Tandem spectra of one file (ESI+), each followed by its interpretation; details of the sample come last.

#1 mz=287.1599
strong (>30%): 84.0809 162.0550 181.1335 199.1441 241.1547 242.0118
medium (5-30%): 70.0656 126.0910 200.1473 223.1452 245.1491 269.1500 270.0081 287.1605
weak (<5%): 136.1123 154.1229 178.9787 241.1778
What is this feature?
C13H23N2O5+; most likely C13H22N2O5 as [M+H]+. No structure assigned. Likely class: Carboxylic acids and derivatives. It comes off at 1.4 min.
Chance of each structure for C13H22N2O5 [M+H]+: CC(=O)NC(CCCCN1CCCC1C(=O)O)C(=O)O (in silico): 19% | not listed: 81%
Peak assignments: 70.0656 C4H8N+ | 84.0809 C5H10N+ | 126.0910 C7H12NO+ | 181.1335 C10H17N2O+ | 199.1441 C10H19N2O2+ | 241.1547 C12H21N2O3+ | 245.1491 C11H21N2O4+ | 269.1500 C13H21N2O4+ | 287.1605 C13H23N2O5+ precursor

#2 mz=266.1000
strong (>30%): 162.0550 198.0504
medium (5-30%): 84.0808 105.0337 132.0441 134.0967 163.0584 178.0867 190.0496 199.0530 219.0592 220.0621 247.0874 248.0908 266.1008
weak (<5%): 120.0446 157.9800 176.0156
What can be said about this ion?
Composition C11H17NNaO5+; not identified further. This ion alone may not settle the call. It comes off at 1.7 min.
Peak assignments: 84.0808 C5H10N+ | 105.0337 C7H5O+ | 120.0446 C7H6NO+ | 132.0441 C8H6NO+ | 134.0967 C9H12N+ | 162.0550 C9H8NO2+ | 178.0867 C10H12NO2+ | 266.1008 C11H17NNaO5+ precursor

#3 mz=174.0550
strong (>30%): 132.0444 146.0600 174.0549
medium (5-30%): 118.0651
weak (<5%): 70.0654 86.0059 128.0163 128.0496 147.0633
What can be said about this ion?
Composition C10H8NO2+; not identified further. Likely class: Indoles and derivatives. It comes off at 1.3 min.
Peak assignments: 118.0651 C8H8N+ | 128.0496 C9H6N+ | 132.0444 C8H6NO+ | 146.0600 C9H8NO+ | 174.0549 C10H8NO2+ precursor

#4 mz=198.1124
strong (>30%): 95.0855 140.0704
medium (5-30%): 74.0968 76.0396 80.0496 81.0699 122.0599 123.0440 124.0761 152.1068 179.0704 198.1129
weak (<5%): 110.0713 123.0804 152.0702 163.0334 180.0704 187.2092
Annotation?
C10H16NO3+; most likely C10H15NO3 as [M+H]+. No structure assigned. Likely class: Carboxylic acids and derivatives. It comes off at 1.6 min.
Chance of each structure for C10H15NO3 [M+H]+: Octadienoylglycine, CCCC=CCCC(=O)N=CC(=O)O: 28% | not listed: 72%
Peak assignments: 74.0968 C4H12N+ | 76.0396 C2H6NO2+ | 80.0496 C5H6N+ | 81.0699 C6H9+ | 95.0855 C7H11+ | 122.0599 C7H8NO+ | 123.0440 C7H7O2+ | 123.0804 C8H11O+ | 124.0761 C7H10NO+ | 140.0704 C7H10NO2+ | 152.0702 C8H10NO2+ | 152.1068 C9H14NO+ | 198.1129 C10H16NO3+ precursor

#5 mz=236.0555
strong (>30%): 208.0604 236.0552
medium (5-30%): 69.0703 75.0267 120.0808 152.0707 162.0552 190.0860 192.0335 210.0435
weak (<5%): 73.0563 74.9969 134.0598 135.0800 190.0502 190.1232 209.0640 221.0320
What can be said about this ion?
C11H10NO5+; most likely C11H9NO5 as [M+H]+. No structure assigned. Likely class: Quinolines and derivatives. It comes off at 1.4 min.
Peak assignments: 120.0808 C8H10N+ | 152.0707 C8H10NO2+ | 162.0552 C9H8NO2+ | 208.0604 C10H10NO4+ | 236.0552 C11H10NO5+ precursor

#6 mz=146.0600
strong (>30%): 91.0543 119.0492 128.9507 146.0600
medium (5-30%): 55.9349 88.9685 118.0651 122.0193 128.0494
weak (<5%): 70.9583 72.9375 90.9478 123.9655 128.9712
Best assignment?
Composition C9H8NO+; not identified further. It comes off at 1.3 min.
Peak assignments: 91.0543 C7H7+ | 118.0651 C8H8N+ | 119.0492 C8H7O+ | 128.0494 C9H6N+ | 146.0600 C9H8NO+ precursor

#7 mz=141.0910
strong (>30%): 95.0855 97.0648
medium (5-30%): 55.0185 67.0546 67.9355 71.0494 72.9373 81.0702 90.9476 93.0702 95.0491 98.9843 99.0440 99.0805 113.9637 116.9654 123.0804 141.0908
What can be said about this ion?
Composition C8H13O2+; not identified further. It comes off at 1.2 min.
Peak assignments: 55.0185 C3H3O+ | 67.0546 C5H7+ | 71.0494 C4H7O+ | 81.0702 C6H9+ | 93.0702 C7H9+ | 95.0491 C6H7O+ | 95.0855 C7H11+ | 97.0648 C6H9O+ | 99.0440 C5H7O2+ | 99.0805 C6H11O+ | 123.0804 C8H11O+ | 141.0908 C8H13O2+ precursor

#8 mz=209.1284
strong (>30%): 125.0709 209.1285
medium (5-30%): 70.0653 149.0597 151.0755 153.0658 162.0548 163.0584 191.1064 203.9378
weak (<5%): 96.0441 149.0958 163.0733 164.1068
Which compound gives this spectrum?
Composition C11H17N2O2+; not identified further. It comes off at 1.2 min.
Peak assignments: 70.0653 C4H8N+ | 125.0709 C6H9N2O+ | 149.0597 C9H9O2+ | 151.0755 C9H11O2+ | 153.0658 C7H9N2O2+ | 209.1285 C11H17N2O2+ precursor

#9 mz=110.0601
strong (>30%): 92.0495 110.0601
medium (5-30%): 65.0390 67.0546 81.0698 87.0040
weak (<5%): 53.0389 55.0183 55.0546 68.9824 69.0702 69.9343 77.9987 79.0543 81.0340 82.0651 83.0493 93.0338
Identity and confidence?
C6H8NO+; most likely C6H7NO as [M+H]+. No structure assigned. It comes off at 1.7 min.
Peak assignments: 55.0546 C4H7+ | 65.0390 C5H5+ | 67.0546 C5H7+ | 92.0495 C6H6N+ | 93.0338 C6H5O+ | 110.0601 C6H8NO+ precursor

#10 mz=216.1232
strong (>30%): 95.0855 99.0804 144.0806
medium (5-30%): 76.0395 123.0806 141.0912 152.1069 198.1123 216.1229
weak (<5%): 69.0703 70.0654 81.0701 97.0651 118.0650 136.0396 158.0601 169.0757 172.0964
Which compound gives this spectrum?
Composition C10H18NO4+; not identified further. Likely class: Carboxylic acids and derivatives. It comes off at 1.7 min.
Peak assignments: 76.0395 C2H6NO2+ | 95.0855 C7H11+ | 99.0804 C6H11O+ | 123.0806 C8H11O+ | 141.0912 C8H13O2+ | 144.0806 C10H10N+ | 152.1069 C9H14NO+ | 198.1123 C10H16NO3+ | 216.1229 C10H18NO4+ precursor

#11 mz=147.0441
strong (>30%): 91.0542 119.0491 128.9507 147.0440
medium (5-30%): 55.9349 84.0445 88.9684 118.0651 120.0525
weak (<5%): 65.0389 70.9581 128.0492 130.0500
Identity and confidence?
Composition C9H7O2+; not identified further. It comes off at 1.3 min.
Peak assignments: 91.0542 C7H7+ | 119.0491 C8H7O+ | 147.0440 C9H7O2+ precursor

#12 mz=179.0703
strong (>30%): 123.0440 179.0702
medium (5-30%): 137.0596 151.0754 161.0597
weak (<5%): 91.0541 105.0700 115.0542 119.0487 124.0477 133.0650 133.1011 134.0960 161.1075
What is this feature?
Composition C10H11O3+; not identified further. It comes off at 1.2 min.
Peak assignments: 91.0541 C7H7+ | 105.0700 C8H9+ | 115.0542 C9H7+ | 123.0440 C7H7O2+ | 133.0650 C9H9O+ | 137.0596 C8H9O2+ | 151.0754 C9H11O2+ | 161.0597 C10H9O2+ | 179.0702 C10H11O3+ precursor

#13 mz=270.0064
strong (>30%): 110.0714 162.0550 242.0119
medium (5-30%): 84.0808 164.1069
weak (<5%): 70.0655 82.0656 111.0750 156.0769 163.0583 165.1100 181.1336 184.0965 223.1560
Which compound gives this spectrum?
Composition C10H8NO6S+; not identified further. It comes off at 1.2 min.
Chance of each structure for C10H7NO6S [M+H]+: O=C(O)c1ccc2cccc(OS(=O)(=O)O)c2n1 (in silico): 13% | O=C(O)c1cc(OS(=O)(=O)O)c2ccccc2n1 (in silico): 7% | not listed: 80%
Peak assignments: 162.0550 C9H8NO2+ | 242.0119 C9H8NO5S+

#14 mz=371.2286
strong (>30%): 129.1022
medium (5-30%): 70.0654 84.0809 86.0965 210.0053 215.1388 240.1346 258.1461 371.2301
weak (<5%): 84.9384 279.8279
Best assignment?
Composition C17H31N4O5+; not identified further. It comes off at 1.6 min.
Peak assignments: 70.0654 C4H8N+ | 84.0809 C5H10N+ | 86.0965 C5H12N+ | 129.1022 C6H13N2O+ | 215.1388 C10H19N2O3+ | 240.1346 C11H18N3O3+ | 371.2301 C17H31N4O5+ precursor

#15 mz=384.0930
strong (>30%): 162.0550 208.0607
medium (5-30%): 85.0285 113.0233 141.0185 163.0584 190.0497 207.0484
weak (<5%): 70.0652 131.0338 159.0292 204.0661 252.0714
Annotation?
C16H18NO10+; most likely C16H17NO10 as [M+H]+. No structure assigned. Likely class: Organooxygen compounds. It comes off at 1.1 min.
Peak assignments: 85.0285 C4H5O2+ | 113.0233 C5H5O3+ | 141.0185 C6H5O4+ | 162.0550 C9H8NO2+ | 190.0497 C10H8NO3+ | 208.0607 C10H10NO4+

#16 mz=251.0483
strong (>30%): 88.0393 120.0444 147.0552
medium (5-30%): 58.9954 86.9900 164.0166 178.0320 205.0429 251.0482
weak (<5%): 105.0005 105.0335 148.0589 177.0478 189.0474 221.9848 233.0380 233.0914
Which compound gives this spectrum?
C11H11N2O3S+; most likely C11H10N2O3S as [M+H]+. No structure assigned. It comes off at 1.5 min.
Chance of each structure for C11H10N2O3S [M+H]+: O=C(O)C1CSC2(N1)C(=O)Nc1ccccc12: 26% | O=C(O)C1CSC2Nc3ccccc3C(=O)N21 (in silico): 9% | not listed: 65%
Peak assignments: 58.9954 C2H3S+ | 86.9900 C3H3OS+ | 88.0393 C3H6NO2+ | 105.0335 C7H5O+ | 120.0444 C7H6NO+ | 147.0552 C8H7N2O+ | 164.0166 C8H6NOS+ | 177.0478 C9H9N2S+ | 178.0320 C9H8NOS+ | 205.0429 C10H9N2OS+ | 251.0482 C11H11N2O3S+ precursor

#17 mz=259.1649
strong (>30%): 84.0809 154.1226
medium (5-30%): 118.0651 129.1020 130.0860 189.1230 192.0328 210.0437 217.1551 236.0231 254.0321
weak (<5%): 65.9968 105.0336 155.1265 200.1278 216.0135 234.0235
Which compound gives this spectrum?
C12H23N2O4+; most likely C12H22N2O4 as [M+H]+. No structure assigned. Likely class: Carboxylic acids and derivatives. It comes off at 1.6 min.
Chance of each structure for C12H22N2O4 [M+H]+: CCCC(=O)NCCCCC(NC(C)=O)C(=O)O (in silico): 20% | CCCC(=O)NC(CCCCNC(C)=O)C(=O)O (in silico): 4% | not listed: 76%
Peak assignments: 84.0809 C5H10N+ | 118.0651 C8H8N+ | 129.1020 C6H13N2O+ | 130.0860 C6H12NO2+ | 154.1226 C9H16NO+ | 189.1230 C8H17N2O3+ | 200.1278 C10H18NO3+ | 217.1551 C10H21N2O3+

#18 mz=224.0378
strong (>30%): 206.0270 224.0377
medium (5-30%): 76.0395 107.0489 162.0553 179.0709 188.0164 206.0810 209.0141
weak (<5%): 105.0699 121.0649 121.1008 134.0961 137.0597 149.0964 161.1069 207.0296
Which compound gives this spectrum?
Level 4: C10H9NO3S | [M+H]+. It comes off at 1.3 min.
Peak assignments: 76.0395 C2H6NO2+ | 107.0489 C7H7O+ | 137.0597 C8H9O2+ | 162.0553 C9H8NO2+ | 188.0164 C10H6NOS+ | 206.0270 C10H8NO2S+ | 209.0141 C9H7NO3S+• | 224.0377 C10H10NO3S+ precursor

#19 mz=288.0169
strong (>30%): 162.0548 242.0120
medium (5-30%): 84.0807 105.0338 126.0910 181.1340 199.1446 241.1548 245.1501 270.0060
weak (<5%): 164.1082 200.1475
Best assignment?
C10H10NO7S+; most likely C10H9NO7S as [M+H]+. No structure assigned. It comes off at 1.6 min.
Chance of each structure for C10H9NO7S [M+H]+: O=C(O)CC1C(=O)Nc2ccc(OS(=O)(=O)O)cc21 (in silico): 11% | not listed: 89%
Peak assignments: 105.0338 C7H5O+ | 162.0548 C9H8NO2+ | 242.0120 C9H8NO5S+ | 270.0060 C10H8NO6S+

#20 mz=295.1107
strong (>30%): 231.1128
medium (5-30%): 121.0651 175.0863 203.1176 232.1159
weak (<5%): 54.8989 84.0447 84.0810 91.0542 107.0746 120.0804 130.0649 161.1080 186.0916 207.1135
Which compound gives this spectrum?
C14H19N2O3S+; most likely C14H18N2O3S as [M+H]+. No structure assigned. Likely class: Carboxylic acids and derivatives. It comes off at 1.7 min.
Peak assignments: 91.0542 C7H7+ | 121.0651 C8H9O+ | 175.0863 C10H11N2O+ | 203.1176 C12H15N2O+ | 231.1128 C13H15N2O2+

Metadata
Sample origin: Mus musculus
MS platform: Q Exactive
Extract: methanol-water (1:1)
Method: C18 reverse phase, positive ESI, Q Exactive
Sex: female
Material: kidney
Title: ABX 3D Mouse Plates 17-21
MassIVE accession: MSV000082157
